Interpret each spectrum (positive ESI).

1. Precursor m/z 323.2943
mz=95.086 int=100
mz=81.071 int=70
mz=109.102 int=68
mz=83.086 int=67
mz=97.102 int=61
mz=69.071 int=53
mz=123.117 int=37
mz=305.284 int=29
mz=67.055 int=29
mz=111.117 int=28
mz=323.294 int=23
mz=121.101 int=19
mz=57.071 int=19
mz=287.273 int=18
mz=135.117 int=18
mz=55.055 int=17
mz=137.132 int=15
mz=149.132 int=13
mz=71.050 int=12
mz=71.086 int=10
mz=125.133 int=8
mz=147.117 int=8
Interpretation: Level 3: related to FA 16:1, with +C5H8 (+68.0626 Da). That gives C21H38O2 ([M+H]+). Treat the relationship as a lead only. RT 8.0 min.
Fragment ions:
  m/z 55.055 C4H7+
  m/z 57.071 C4H9+
  m/z 67.055 C5H7+
  m/z 69.071 C5H9+
  m/z 71.050 C4H7O+
  m/z 71.086 C5H11+
  m/z 81.071 C6H9+
  m/z 83.086 C6H11+
  m/z 95.086 C7H11+
  m/z 97.102 C7H13+
  m/z 109.102 C8H13+
  m/z 111.117 C8H15+
  m/z 121.101 C9H13+
  m/z 123.117 C9H15+
  m/z 125.133 C9H17+
  m/z 135.117 C10H15+
  m/z 137.132 C10H17+
  m/z 147.117 C11H15+
  m/z 149.132 C11H17+
  m/z 305.284 C21H37O+
  m/z 323.294 precursor

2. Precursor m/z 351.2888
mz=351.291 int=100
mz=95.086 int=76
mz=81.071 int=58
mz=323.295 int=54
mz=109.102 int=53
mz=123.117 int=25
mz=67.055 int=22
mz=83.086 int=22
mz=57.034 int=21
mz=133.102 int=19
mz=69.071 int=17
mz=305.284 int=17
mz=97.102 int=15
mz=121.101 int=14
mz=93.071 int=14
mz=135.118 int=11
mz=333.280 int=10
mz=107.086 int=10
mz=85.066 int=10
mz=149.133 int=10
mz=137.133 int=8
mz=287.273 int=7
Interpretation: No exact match. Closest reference: MG 18:1 ([M+H-H2O]+ 339.2894), shifted by +12.0000 (+C). That gives C22H39O3+. The link is tentative. RT 7.3 min.
Fragment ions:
  m/z 57.034 C3H5O+
  m/z 67.055 C5H7+
  m/z 69.071 C5H9+
  m/z 81.071 C6H9+
  m/z 83.086 C6H11+
  m/z 85.066 C5H9O+
  m/z 93.071 C7H9+
  m/z 95.086 C7H11+
  m/z 97.102 C7H13+
  m/z 107.086 C8H11+
  m/z 109.102 C8H13+
  m/z 121.101 C9H13+
  m/z 123.117 C9H15+
  m/z 133.102 C10H13+
  m/z 135.118 C10H15+
  m/z 137.133 C10H17+
  m/z 149.133 C11H17+
  m/z 333.280 C22H37O2+
  m/z 351.291 precursor

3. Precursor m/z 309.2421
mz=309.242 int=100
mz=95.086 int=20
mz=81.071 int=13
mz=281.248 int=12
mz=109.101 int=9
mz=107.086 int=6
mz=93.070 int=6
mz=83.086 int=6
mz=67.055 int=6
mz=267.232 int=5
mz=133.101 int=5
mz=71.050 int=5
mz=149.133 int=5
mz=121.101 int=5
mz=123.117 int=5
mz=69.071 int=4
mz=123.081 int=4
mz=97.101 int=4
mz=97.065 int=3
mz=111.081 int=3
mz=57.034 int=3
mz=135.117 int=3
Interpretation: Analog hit: FA 18:3 methyl ester | [M+H]+ | delta +15.9949 | +O. That gives C19H32O3 ([M+H]+). The formula is firmer than the structure. RT 6.1 min.
Fragment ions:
  m/z 67.055 C5H7+
  m/z 69.071 C5H9+
  m/z 71.050 C4H7O+
  m/z 81.071 C6H9+
  m/z 83.086 C6H11+
  m/z 93.070 C7H9+
  m/z 95.086 C7H11+
  m/z 97.065 C6H9O+
  m/z 97.101 C7H13+
  m/z 107.086 C8H11+
  m/z 109.101 C8H13+
  m/z 111.081 C7H11O+
  m/z 121.101 C9H13+
  m/z 123.081 C8H11O+
  m/z 123.117 C9H15+
  m/z 133.101 C10H13+
  m/z 135.117 C10H15+
  m/z 149.133 C11H17+
  m/z 309.242 precursor

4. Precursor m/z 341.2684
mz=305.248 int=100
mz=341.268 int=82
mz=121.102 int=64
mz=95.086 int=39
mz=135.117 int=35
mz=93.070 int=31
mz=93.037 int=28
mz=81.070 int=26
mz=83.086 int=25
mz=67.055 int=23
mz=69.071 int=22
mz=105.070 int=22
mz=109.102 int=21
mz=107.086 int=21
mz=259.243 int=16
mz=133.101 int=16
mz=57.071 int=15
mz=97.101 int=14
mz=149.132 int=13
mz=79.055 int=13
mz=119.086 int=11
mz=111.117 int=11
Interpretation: Composition C20H37O4+; not identified further. Estimated probability 1.00. RT 7.0 min.
Fragment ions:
  m/z 57.071 C4H9+
  m/z 67.055 C5H7+
  m/z 69.071 C5H9+
  m/z 79.055 C6H7+
  m/z 81.070 C6H9+
  m/z 83.086 C6H11+
  m/z 93.070 C7H9+
  m/z 95.086 C7H11+
  m/z 97.101 C7H13+
  m/z 105.070 C8H9+
  m/z 107.086 C8H11+
  m/z 109.102 C8H13+
  m/z 111.117 C8H15+
  m/z 119.086 C9H11+
  m/z 121.102 C9H13+
  m/z 133.101 C10H13+
  m/z 135.117 C10H15+
  m/z 149.132 C11H17+
  m/z 259.243 C19H31+
  m/z 305.248 C20H33O2+
  m/z 341.268 precursor

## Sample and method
Sample origin: Homo sapiens
MS platform: Q Exactive
Study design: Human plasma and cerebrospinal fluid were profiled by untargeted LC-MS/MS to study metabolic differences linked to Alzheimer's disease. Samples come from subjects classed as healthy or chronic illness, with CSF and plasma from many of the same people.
Extract: methanol-water (4:1)
Clinical group: Alzheimer's disease or chronic illness
Material: cerebrospinal fluid
Method: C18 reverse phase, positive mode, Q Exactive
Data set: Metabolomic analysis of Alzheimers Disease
Tags: Alzheimer's, Plasma, CSF
